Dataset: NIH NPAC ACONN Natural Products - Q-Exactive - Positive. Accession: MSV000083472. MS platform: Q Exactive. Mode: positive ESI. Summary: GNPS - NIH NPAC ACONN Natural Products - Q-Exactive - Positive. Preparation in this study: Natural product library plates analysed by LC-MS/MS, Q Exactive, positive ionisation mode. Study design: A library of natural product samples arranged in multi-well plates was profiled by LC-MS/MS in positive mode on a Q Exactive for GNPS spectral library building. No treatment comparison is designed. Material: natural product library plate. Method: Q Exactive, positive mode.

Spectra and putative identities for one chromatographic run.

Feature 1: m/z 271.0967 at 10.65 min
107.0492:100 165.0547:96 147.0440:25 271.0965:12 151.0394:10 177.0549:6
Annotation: Composition C16H15O4+; not identified further. Confidence 0.98.
Annotated peaks: 271.0965 = precursor; 177.0549 = C10H9O3+ (C6H6O lost); 165.0547 = C9H9O3+ (C7H6O lost); 151.0394 = C8H7O3+ (C8H8O lost); 147.0440 = C9H7O2+ (C7H8O2 lost); 107.0492 = C7H7O+ (C9H8O3 lost)

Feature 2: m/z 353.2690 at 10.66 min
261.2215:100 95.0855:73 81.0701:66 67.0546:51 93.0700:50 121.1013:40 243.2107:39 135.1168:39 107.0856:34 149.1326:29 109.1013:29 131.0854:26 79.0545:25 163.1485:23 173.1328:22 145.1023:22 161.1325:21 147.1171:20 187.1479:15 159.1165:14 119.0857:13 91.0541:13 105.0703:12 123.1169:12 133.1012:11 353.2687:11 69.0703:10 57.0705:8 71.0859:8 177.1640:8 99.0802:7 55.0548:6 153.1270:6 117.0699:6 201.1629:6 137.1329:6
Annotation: [M+H]+ of MG 18:3, C21H36O4. Confidence 0.93.
Annotated peaks: 353.2687 = precursor; 261.2215 = C18H29O+ (C3H8O3 lost); 243.2107 = C18H27+ (C3H10O4 lost); 187.1479 = C14H19+ (C7H18O4 lost); 177.1640 = C13H21+ (C8H16O4 lost); 173.1328 = C13H17+ (C8H20O4 lost); 163.1485 = C12H19+ (C9H18O4 lost); 161.1325 = C12H17+ (C9H20O4 lost); 159.1165 = C12H15+ (C9H22O4 lost); 153.1270 = C10H17O+; 149.1326 = C11H17+; 147.1171 = C11H15+; 137.1329 = C10H17+; 135.1168 = C10H15+; 133.1012 = C10H13+; 131.0854 = C10H11+; 123.1169 = C9H15+; 121.1013 = C9H13+; 119.0857 = C9H11+; 117.0699 = C9H9+; 109.1013 = C8H13+; 107.0856 = C8H11+; 105.0703 = C8H9+; 99.0802 = C6H11O+; 95.0855 = C7H11+; 93.0700 = C7H9+; 91.0541 = C7H7+; 81.0701 = C6H9+; 79.0545 = C6H7+; 71.0859 = C5H11+; 69.0703 = C5H9+; 67.0546 = C5H7+; 57.0705 = C4H9+; 55.0548 = C4H7+

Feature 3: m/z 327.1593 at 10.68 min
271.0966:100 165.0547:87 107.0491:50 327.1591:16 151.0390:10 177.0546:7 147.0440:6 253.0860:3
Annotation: C20H23O4+; most likely C20H22O4 as [M+H]+. No structure assigned. Confidence 0.98.
Annotated peaks: 327.1591 = precursor; 271.0966 = C16H15O4+ (C4H8 lost); 177.0546 = C10H9O3+ (C10H14O lost); 165.0547 = C9H9O3+ (C11H14O lost); 151.0390 = C8H7O3+ (C12H16O lost); 147.0440 = C9H7O2+ (C11H16O2 lost); 107.0491 = C7H7O+
Ranked candidates for C20H22O4 [M+H]+: CC(C)=CCc1c(O)ccc(C(=O)CCc2ccc(O)cc2)c1O, p=0.26; something else, p=0.74

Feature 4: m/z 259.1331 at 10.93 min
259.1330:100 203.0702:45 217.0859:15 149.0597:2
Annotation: C16H19O3+; most likely C16H18O3 as [M+H]+. No structure assigned. Confidence 0.88.
Annotated peaks: 259.1330 = precursor; 217.0859 = C13H13O3+ (C3H6 lost); 203.0702 = C12H11O3+ (C4H8 lost); 149.0597 = C9H9O2+ (C7H10O lost)

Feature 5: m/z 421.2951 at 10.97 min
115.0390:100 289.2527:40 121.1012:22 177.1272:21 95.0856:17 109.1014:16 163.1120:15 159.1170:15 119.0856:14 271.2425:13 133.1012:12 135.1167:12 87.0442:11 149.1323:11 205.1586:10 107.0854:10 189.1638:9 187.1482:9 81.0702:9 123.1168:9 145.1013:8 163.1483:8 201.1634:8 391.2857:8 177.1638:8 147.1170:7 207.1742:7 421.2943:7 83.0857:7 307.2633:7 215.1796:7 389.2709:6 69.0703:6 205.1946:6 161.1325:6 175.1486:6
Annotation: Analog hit: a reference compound | CC(CCOC(=O)CCC(=O)O)CCC1(C)C(C)CCC2(C)C1CC(O)C(O)C2(C)O | [M+H-2H2O]+ | delta +14.0157 | +CH2. (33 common, 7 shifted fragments) Ion formula C25H41O5+. Probably one more CH2 (methylated form or homolog); the site is not known. Treat the relationship as a lead only.
Annotated peaks: 421.2943 = precursor; 391.2857 = C24H39O4+ (CH2O lost); 307.2633 = C20H35O2+ (C5H6O3 lost); 289.2527 = C20H33O+ (C5H8O4 lost); 271.2425 = C20H31+ (C5H10O5 lost); 215.1796 = C16H23+; 207.1742 = C14H23O+; 205.1946 = C15H25+; 205.1586 = C14H21O+; 201.1634 = C15H21+; 189.1638 = C14H21+; 187.1482 = C14H19+; 177.1638 = C13H21+; 177.1272 = C12H17O+; 175.1486 = C13H19+; 163.1483 = C12H19+; 163.1120 = C11H15O+; 161.1325 = C12H17+; 159.1170 = C12H15+; 149.1323 = C11H17+; 147.1170 = C11H15+; 145.1013 = C11H13+; 135.1167 = C10H15+; 133.1012 = C10H13+; 123.1168 = C9H15+; 121.1012 = C9H13+; 119.0856 = C9H11+; 115.0390 = C5H7O3+; 109.1014 = C8H13+; 107.0854 = C8H11+; 95.0856 = C7H11+; 83.0857 = C6H11+; 81.0702 = C6H9+; 69.0703 = C5H9+

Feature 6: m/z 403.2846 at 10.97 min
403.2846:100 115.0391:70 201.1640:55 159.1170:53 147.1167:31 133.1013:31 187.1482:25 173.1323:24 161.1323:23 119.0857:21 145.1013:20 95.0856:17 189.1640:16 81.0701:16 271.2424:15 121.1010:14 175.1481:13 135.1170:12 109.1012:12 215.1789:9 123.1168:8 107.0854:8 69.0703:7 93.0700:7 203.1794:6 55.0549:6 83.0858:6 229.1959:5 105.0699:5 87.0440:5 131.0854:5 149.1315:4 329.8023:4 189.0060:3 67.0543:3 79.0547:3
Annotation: Composition C25H39O4+; not identified further. Confidence 1.00.
Annotated peaks: 403.2846 = precursor; 271.2424 = C20H31+ (C5H8O4 lost); 229.1959 = C17H25+ (C8H14O4 lost); 215.1789 = C16H23+ (C9H16O4 lost); 203.1794 = C15H23+; 201.1640 = C15H21+; 189.1640 = C14H21+; 187.1482 = C14H19+; 175.1481 = C13H19+; 173.1323 = C13H17+; 161.1323 = C12H17+; 159.1170 = C12H15+; 149.1315 = C11H17+; 147.1167 = C11H15+; 145.1013 = C11H13+; 135.1170 = C10H15+; 133.1013 = C10H13+; 131.0854 = C10H11+; 123.1168 = C9H15+; 121.1010 = C9H13+; 119.0857 = C9H11+; 115.0391 = C5H7O3+; 109.1012 = C8H13+; 107.0854 = C8H11+; 105.0699 = C8H9+; 95.0856 = C7H11+; 93.0700 = C7H9+; 87.0440 = C4H7O2+; 83.0858 = C6H11+; 81.0701 = C6H9+; 79.0547 = C6H7+; 69.0703 = C5H9+; 67.0543 = C5H7+; 55.0549 = C4H7+

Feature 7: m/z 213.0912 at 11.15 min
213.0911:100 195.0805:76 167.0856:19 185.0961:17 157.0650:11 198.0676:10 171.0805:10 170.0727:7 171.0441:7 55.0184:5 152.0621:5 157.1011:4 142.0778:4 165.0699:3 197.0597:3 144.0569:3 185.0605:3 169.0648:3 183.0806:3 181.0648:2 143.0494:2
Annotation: C14H13O2+; most likely C14H12O2 as [M+H]+. No structure assigned. Confidence 0.72.
Annotated peaks: 213.0911 = precursor; 198.0676 = C13H10O2+•; 197.0597 = C13H9O2+ (CH4 lost); 195.0805 = C14H11O+ (H2O lost); 185.0961 = C13H13O+ (CO lost); 185.0605 = C12H9O2+ (C2H4 lost); 171.0805 = C12H11O+ (C2H2O lost); 171.0441 = C11H7O2+ (C3H6 lost); 167.0856 = C13H11+ (CH2O2 lost); 165.0699 = C13H9+ (CH4O2 lost); 157.1011 = C12H13+ (C2O2 lost); 157.0650 = C11H9O+ (C3H4O lost); 55.0184 = C3H3O+ (C11H10O lost)

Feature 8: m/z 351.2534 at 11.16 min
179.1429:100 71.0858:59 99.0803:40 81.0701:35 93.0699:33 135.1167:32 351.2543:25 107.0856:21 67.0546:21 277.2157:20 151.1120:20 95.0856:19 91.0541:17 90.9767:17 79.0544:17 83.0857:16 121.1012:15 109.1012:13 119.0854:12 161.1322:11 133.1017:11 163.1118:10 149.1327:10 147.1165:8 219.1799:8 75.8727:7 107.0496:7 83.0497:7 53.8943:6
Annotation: Level 3: related to FA 18:3;O, with +C3H4O (+56.0262 Da). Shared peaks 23, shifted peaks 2. That gives C21H34O4 ([M+H]+). The formula is firmer than the structure.
Annotated peaks: 351.2543 = precursor; 277.2157 = C18H29O2+ (C3H6O2 lost); 179.1429 = C12H19O+ (C9H16O3 lost); 163.1118 = C11H15O+ (C10H20O3 lost); 161.1322 = C12H17+ (C9H18O4 lost); 151.1120 = C10H15O+; 149.1327 = C11H17+; 147.1165 = C11H15+; 135.1167 = C10H15+; 133.1017 = C10H13+; 121.1012 = C9H13+; 119.0854 = C9H11+; 109.1012 = C8H13+; 107.0856 = C8H11+; 107.0496 = C7H7O+; 99.0803 = C6H11O+; 95.0856 = C7H11+; 93.0699 = C7H9+; 91.0541 = C7H7+; 83.0857 = C6H11+; 83.0497 = C5H7O+; 81.0701 = C6H9+; 79.0544 = C6H7+; 71.0858 = C5H11+; 67.0546 = C5H7+

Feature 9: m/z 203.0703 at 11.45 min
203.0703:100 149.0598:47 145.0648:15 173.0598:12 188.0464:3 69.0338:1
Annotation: Composition C12H11O3+; not identified further. Confidence 1.00.
Annotated peaks: 203.0703 = precursor; 173.0598 = C11H9O2+ (CH2O lost); 149.0598 = C9H9O2+ (C3H2O lost); 145.0648 = C10H9O+ (C2H2O2 lost)

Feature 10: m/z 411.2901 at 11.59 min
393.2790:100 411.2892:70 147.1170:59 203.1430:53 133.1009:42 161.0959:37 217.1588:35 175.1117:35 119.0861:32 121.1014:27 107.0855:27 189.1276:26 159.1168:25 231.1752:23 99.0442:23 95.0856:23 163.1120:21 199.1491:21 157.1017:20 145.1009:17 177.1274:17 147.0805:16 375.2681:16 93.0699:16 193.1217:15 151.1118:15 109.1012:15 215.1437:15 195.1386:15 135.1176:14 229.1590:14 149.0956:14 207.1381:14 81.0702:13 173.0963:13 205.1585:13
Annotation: Composition C27H39O3+; not identified further. Confidence 0.99.
Annotated peaks: 411.2892 = precursor; 393.2790 = C27H37O2+ (H2O lost); 375.2681 = C27H35O+ (2 H2O lost); 231.1752 = C16H23O+ (C11H16O2 lost); 229.1590 = C16H21O+ (C11H18O2 lost); 217.1588 = C15H21O+ (C12H18O2 lost); 215.1437 = C15H19O+ (C12H20O2 lost); 207.1381 = C13H19O2+; 205.1585 = C14H21O+; 203.1430 = C14H19O+; 199.1491 = C15H19+; 195.1386 = C12H19O2+; 193.1217 = C12H17O2+; 189.1276 = C13H17O+; 177.1274 = C12H17O+; 175.1117 = C12H15O+; 173.0963 = C12H13O+; 163.1120 = C11H15O+; 161.0959 = C11H13O+; 159.1168 = C12H15+; 157.1017 = C12H13+; 151.1118 = C10H15O+; 149.0956 = C10H13O+; 147.1170 = C11H15+; 147.0805 = C10H11O+; 145.1009 = C11H13+; 135.1176 = C10H15+; 133.1009 = C10H13+; 121.1014 = C9H13+; 119.0861 = C9H11+; 109.1012 = C8H13+; 107.0855 = C8H11+; 99.0442 = C5H7O2+; 95.0856 = C7H11+; 93.0699 = C7H9+; 81.0702 = C6H9+

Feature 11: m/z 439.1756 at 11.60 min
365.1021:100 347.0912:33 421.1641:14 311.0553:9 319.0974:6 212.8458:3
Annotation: C25H27O7+; most likely C25H26O7 as [M+H]+. No structure assigned. Confidence 0.94.
Annotated peaks: 421.1641 = C25H25O6+ (H2O lost); 365.1021 = C21H17O6+ (C4H10O lost); 319.0974 = C20H15O4+ (C5H12O3 lost); 311.0553 = C17H11O6+ (C8H16O lost)

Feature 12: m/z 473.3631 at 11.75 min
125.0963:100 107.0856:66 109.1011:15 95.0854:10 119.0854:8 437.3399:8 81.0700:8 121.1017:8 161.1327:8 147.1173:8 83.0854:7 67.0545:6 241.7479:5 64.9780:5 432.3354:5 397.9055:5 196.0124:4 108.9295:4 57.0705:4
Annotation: Composition C30H49O4+; not identified further. Confidence 1.00.
Annotated peaks: 437.3399 = C30H45O2+ (2 H2O lost); 161.1327 = C12H17+; 147.1173 = C11H15+; 125.0963 = C8H13O+; 121.1017 = C9H13+; 119.0854 = C9H11+; 109.1011 = C8H13+; 107.0856 = C8H11+; 95.0854 = C7H11+; 83.0854 = C6H11+; 81.0700 = C6H9+; 67.0545 = C5H7+

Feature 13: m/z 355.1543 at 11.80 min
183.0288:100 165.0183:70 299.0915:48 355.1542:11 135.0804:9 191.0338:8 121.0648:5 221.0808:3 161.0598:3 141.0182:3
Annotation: Composition C21H23O5+; not identified further. Confidence 1.00.
Annotated peaks: 355.1542 = precursor; 299.0915 = C17H15O5+ (C4H8 lost); 191.0338 = C10H7O4+ (C11H16O lost); 183.0288 = C8H7O5+ (C13H16 lost); 165.0183 = C8H5O4+ (C13H18O lost); 135.0804 = C9H11O+; 121.0648 = C8H9O+
Ranked candidates for C21H22O5 [M+H]+: 4'-o-methyl-8-prenylnaringenin, COc1ccc(C2CC(=O)c3c(O)cc(O)c(CC=C(C)C)c3O2)cc1, p=0.12; COc1ccc(C2CC(=O)c3c(cc(O)c(CC=C(C)C)c3O)O2)cc1, p=0.06; something else, p=0.82

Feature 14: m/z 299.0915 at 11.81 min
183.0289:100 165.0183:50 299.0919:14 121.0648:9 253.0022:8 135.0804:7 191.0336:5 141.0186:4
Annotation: Composition C17H15O5+; not identified further. Confidence 0.99.
Annotated peaks: 299.0919 = precursor; 191.0336 = C10H7O4+ (C7H8O lost); 183.0289 = C8H7O5+ (C9H8 lost); 165.0183 = C8H5O4+ (C9H10O lost); 141.0186 = C6H5O4+ (C11H10O lost); 135.0804 = C9H11O+ (C8H4O4 lost); 121.0648 = C8H9O+ (C9H6O4 lost)

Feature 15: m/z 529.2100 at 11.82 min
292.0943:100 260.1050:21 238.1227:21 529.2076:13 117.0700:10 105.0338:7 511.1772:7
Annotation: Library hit: Asperphenamate; C32H30N2O4; [M+Na]+; O=C(NC(COC(=O)C(Cc1ccccc1)NC(=O)c1ccccc1)Cc1ccccc1)c1ccccc1.
Annotated peaks: 529.2076 = precursor; 292.0943 = C16H15NNaO3+; 260.1050 = C16H15NNaO+; 238.1227 = C16H16NO+; 117.0700 = C9H9+; 105.0338 = C7H5O+ benzoyl

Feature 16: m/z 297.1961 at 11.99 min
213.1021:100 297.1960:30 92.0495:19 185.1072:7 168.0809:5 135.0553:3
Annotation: Composition C19H25N2O+; not identified further. Confidence 1.00.
Annotated peaks: 297.1960 = precursor; 213.1021 = C13H13N2O+ (C6H12 lost); 185.1072 = C12H13N2+ (C7H12O lost); 168.0809 = C12H10N+ (C7H15NO lost); 92.0495 = C6H6N+

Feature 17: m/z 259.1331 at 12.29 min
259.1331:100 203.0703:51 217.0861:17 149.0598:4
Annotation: Composition C16H19O3+; not identified further. Confidence 1.00.
Annotated peaks: 259.1331 = precursor; 217.0861 = C13H13O3+ (C3H6 lost); 203.0703 = C12H11O3+ (C4H8 lost); 149.0598 = C9H9O2+ (C7H10O lost)

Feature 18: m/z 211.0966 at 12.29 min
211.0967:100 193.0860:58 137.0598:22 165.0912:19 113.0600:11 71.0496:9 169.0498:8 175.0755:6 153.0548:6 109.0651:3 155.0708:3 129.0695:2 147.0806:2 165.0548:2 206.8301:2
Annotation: C11H15O4+; most likely C11H14O4 as [M+H]+. No structure assigned. Confidence 0.95.
Annotated peaks: 211.0967 = precursor; 193.0860 = C11H13O3+ (H2O lost); 175.0755 = C11H11O2+ (2 H2O lost); 169.0498 = C8H9O4+ (C3H6 lost); 165.0912 = C10H13O2+ (CH2O2 lost); 155.0708 = C8H11O3+ (C3H4O lost); 153.0548 = C8H9O3+ (C3H6O lost); 137.0598 = C8H9O2+ (C3H6O2 lost); 129.0695 = C10H9+ (CH6O4 lost); 113.0600 = C6H9O2+ (C5H6O2 lost); 109.0651 = C7H9O+ (C4H6O3 lost); 71.0496 = C4H7O+ (C7H8O3 lost)
